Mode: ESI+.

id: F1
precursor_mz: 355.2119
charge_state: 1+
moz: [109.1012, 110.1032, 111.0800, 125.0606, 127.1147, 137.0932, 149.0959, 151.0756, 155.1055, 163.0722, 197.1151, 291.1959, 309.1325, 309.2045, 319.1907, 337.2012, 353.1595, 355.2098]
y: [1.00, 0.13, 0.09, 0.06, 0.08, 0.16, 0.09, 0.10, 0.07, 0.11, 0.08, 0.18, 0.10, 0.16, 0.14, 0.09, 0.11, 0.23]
annotation: ["C8H13+", null, "C7H11O+", "C7H9O2+", null, null, "C10H13O+", "C9H11O2+", "C9H15O2+", null, null, "C18H27O3+ loss of CH2O2 + H2O", null, "C18H29O4+ loss of CH2O2", "C19H27O4+ loss of 2 H2O", "C19H29O5+ loss of H2O", null, "C19H31O6+ (precursor)"]
Ion formula probably C19H31O6+. Confidence 0.65. Retention time: 2.8 min.

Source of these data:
Sample origin: Cyanobacteria
MS platform: maXis
Data set: Cyanobacteria Plate 32 33 34
Tags: cyanobacterial extracts
Repository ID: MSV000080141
